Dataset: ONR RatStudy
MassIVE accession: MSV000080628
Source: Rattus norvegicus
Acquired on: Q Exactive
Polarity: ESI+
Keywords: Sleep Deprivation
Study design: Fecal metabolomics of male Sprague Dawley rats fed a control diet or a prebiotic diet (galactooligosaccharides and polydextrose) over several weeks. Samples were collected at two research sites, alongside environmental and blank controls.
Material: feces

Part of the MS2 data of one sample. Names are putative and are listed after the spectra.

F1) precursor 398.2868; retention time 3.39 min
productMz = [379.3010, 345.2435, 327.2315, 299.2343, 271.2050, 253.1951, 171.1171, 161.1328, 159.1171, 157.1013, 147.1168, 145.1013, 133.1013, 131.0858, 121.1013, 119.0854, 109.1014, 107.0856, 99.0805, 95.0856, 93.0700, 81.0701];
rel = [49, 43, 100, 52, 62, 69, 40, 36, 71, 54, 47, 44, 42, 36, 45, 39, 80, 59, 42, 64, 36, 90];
ann = ["", "C22H33O3+ (2 H2O + NH3 lost)", "C22H31O2+ (H9NO3 lost)", "", "C19H27O+ (C3H13NO4 lost)", "C19H25+ (C3H15NO5 lost)", "C13H15+", "C12H17+", "C12H15+", "C12H13+", "C11H15+", "C11H13+", "C10H13+", "C10H11+", "", "C9H11+", "C8H13+", "C8H11+", "C6H11O+", "C7H11+", "C7H9+", "C6H9+"]
F2) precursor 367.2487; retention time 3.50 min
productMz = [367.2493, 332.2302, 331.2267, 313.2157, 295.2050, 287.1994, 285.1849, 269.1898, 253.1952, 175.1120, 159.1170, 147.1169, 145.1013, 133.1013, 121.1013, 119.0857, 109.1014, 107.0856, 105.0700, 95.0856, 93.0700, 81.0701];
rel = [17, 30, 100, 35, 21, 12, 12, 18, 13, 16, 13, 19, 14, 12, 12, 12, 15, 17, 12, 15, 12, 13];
ann = ["C21H35O5+ precursor", "", "C21H31O3+ (2 H2O lost)", "C21H29O2+ (3 H2O lost)", "", "", "C19H25O2+ (C2H10O3 lost)", "", "", "C12H15O+ (C9H20O4 lost)", "C12H15+", "C11H15+", "C11H13+", "C10H13+", "", "C9H11+", "C8H13+", "C8H11+", "C8H9+", "C7H11+", "C7H9+", "C6H9+"]
F3) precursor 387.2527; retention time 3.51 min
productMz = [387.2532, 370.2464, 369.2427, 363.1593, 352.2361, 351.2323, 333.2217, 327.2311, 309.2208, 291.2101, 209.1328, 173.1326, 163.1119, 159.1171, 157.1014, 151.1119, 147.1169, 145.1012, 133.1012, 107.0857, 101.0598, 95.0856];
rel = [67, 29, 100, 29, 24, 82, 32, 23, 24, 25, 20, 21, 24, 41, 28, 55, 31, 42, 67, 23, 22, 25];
ann = ["C24H35O4+ precursor", "", "C24H33O3+ (H2O lost)", "", "", "C24H31O2+ (2 H2O lost)", "C24H29O+ (3 H2O lost)", "", "C22H29O+ (C2H6O3 lost)", "C22H27+ (C2H8O4 lost)", "C16H17+ (C8H18O4 lost)", "C13H17+", "", "C12H15+", "C12H13+", "", "C11H15+", "C11H13+", "C10H13+", "C8H11+", "", "C7H11+"]
F4) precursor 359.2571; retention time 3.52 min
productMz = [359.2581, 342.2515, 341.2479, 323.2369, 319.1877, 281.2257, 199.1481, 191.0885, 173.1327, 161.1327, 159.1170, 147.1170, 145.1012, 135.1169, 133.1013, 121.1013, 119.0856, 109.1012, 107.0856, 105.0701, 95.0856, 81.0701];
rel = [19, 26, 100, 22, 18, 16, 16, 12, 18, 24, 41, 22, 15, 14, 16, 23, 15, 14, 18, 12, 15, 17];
ann = ["C23H35O3+ precursor", "", "C23H33O2+ (H2O lost)", "C23H31O+ (2 H2O lost)", "", "", "C15H19+ (C8H16O3 lost)", "", "C13H17+ (C10H18O3 lost)", "C12H17+ (C11H18O3 lost)", "C12H15+", "C11H15+", "C11H13+", "C10H15+", "C10H13+", "", "C9H11+", "C8H13+", "C8H11+", "C8H9+", "C7H11+", "C6H9+"]
F5) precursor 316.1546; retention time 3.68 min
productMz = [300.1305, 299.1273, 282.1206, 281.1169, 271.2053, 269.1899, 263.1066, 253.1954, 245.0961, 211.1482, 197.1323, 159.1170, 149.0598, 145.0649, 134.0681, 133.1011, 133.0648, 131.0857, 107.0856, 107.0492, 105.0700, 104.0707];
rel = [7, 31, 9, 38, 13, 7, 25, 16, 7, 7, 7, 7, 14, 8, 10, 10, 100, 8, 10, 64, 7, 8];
ann = ["", "C18H19O4+ (NH3 lost)", "", "C18H17O3+ (H2O + NH3 lost)", "", "", "C18H15O2+ (2 H2O + NH3 lost)", "", "C18H13O+ (H9NO3 lost)", "C16H19+ (C2H3NO4 lost)", "C15H17+ (C3H5NO4 lost)", "C12H15+ (C6H7NO4 lost)", "C9H9O2+ (C9H13NO2 lost)", "C10H9O+ (C8H13NO3 lost)", "", "C10H13+ (C8H9NO4 lost)", "C9H9O+ (C9H13NO3 lost)", "C10H11+ (C8H11NO4 lost)", "C8H11+", "C7H7O+", "C8H9+", ""]

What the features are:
F1 (398.2868): Likely formula C22H36O5 ([M+NH4]+, ion C22H40NO5+). Likely class: Steroids and steroid derivatives.
Chance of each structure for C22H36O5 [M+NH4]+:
- Dinorhyocholic acid, CC(C(=O)O)C1CCC2C3C(O)C(O)C4CC(O)CCC4(C)C3CCC12C (0.11)
- Dinoravicholic acid, CC(C(=O)O)C1C(O)CC2C3C(O)CC4CC(O)CCC4(C)C3CCC21C (0.07)
- CC(C(=O)O)C1CCC2C3CCC4CC(O)(O)CCC4(C)C3CC(O)C12C (0.04)
- other (0.78)
F2 (367.2487): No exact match. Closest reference: aphidicolin, CC1(CO)C(O)CCC2(C)C1CCC1CC3CC12CCC3(O)CO ([M+H-H2O]+ 321.2424), shifted by +46.0055 (+CH2O2). Ion formula C21H35O5+. The formula is firmer than the structure.
F3 (387.2527): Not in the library, but it fragments like Carda-5,20(22)-dienolide, 3,14-dihydroxy-, (3beta,9xi)- (CC12CCC(O)CC1=CCC1C2CCC2(C)C(C3=CC(=O)OC3)CCC12O) offset by +14.0157 = +CH2. That gives C24H34O4 ([M+H]+). The formula is firmer than the structure.
F4 (359.2571): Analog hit: 1beta,3alpha,7alpha-Trihydroxy-5beta-cholan-24-oic Acid | CC(CCC(=O)O)C1CCC2C3C(O)CC4CC(O)CC(O)C4(C)C3CCC12C | [M+H-2H2O]+ | delta -14.0157 | -CH2. That gives C23H35O3+. The link is tentative.
F5 (316.1546): Ion formula C18H22NO4+; adduct and structure open. Likely class: Furanoid lignans.
